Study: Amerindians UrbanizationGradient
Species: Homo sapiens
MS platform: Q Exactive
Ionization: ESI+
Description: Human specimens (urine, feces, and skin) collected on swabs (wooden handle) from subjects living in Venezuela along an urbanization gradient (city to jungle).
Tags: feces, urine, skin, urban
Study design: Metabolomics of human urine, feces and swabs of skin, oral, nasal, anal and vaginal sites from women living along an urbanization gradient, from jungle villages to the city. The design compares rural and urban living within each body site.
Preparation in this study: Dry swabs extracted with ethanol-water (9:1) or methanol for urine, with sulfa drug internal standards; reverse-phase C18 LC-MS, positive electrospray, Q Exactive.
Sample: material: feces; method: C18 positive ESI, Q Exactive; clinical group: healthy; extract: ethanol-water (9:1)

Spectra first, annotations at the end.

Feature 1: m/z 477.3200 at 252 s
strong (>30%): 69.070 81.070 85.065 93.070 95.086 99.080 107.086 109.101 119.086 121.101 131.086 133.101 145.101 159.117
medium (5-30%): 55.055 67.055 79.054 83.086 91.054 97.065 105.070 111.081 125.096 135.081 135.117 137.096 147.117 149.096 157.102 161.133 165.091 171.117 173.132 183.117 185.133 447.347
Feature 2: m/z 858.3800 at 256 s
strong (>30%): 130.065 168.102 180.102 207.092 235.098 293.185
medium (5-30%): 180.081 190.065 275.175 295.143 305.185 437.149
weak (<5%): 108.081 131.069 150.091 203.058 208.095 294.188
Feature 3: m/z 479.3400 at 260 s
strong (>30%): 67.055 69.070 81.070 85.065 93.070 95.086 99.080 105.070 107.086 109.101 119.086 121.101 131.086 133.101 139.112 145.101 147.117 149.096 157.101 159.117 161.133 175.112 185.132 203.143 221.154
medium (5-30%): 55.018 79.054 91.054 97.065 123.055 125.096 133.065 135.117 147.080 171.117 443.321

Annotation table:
1 (477.3200): The ion is C28H45O6+. Likely class: Prenol lipids.
Peaks:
55.055 C4H7+
67.055 C5H7+
69.070 C5H9+
79.054 C6H7+
81.070 C6H9+
83.086 C6H11+
85.065 C5H9O+
91.054 C7H7+
93.070 C7H9+
95.086 C7H11+
97.065 C6H9O+
99.080 C6H11O+
105.070 C8H9+
107.086 C8H11+
109.101 C8H13+
111.081 C7H11O+
119.086 C9H11+
125.096 C8H13O+
131.086 C10H11+
133.101 C10H13+
135.081 C9H11O+
135.117 C10H15+
137.096 C9H13O+
145.101 C11H13+
147.117 C11H15+
149.096 C10H13O+
157.102 C12H13+
159.117 C12H15+
161.133 C12H17+
165.091 C10H13O2+
171.117 C13H15+
173.132 C13H17+
183.117 C14H15+
185.133 C14H17+
2 (858.3800): Unknown.
3 (479.3400): The ion is C28H47O6+. Likely class: Prenol lipids.
Peaks:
55.018 C3H3O+
67.055 C5H7+
69.070 C5H9+
79.054 C6H7+
81.070 C6H9+
85.065 C5H9O+
91.054 C7H7+
93.070 C7H9+
95.086 C7H11+
97.065 C6H9O+
99.080 C6H11O+
105.070 C8H9+
107.086 C8H11+
109.101 C8H13+
119.086 C9H11+
125.096 C8H13O+
131.086 C10H11+
133.065 C9H9O+
133.101 C10H13+
135.117 C10H15+
139.112 C9H15O+
145.101 C11H13+
147.080 C10H11O+
147.117 C11H15+
149.096 C10H13O+
157.101 C12H13+
159.117 C12H15+
161.133 C12H17+
171.117 C13H15+
175.112 C12H15O+
185.132 C14H17+
203.143 C14H19O+
221.154 C14H21O2+
Chance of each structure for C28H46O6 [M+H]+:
CCC(O)C(C)C1OC1CC(C)(O)C=CC=C(C)C1OC(=O)CC(O)CCC(C)CC=CC1C (5%)
CCC(OC)C(C)C1OC1C(O)C(C)C=CC=C(C)C1OC(=O)CC(O)CCCCC=CC1C (4%)
C=CCOC(=O)CC1CCC(C)C(C(C)=CC=CC(C)CC2(C)OC2C(C)C(OC)C(C)O)O1 (3%)
CCC(O)C(C)C1OC1CC(C)C=CC=C(C)C1OC(=O)CC(O)CCC(C)C(O)C=CC1C (in silico) (3%)
other (85%)
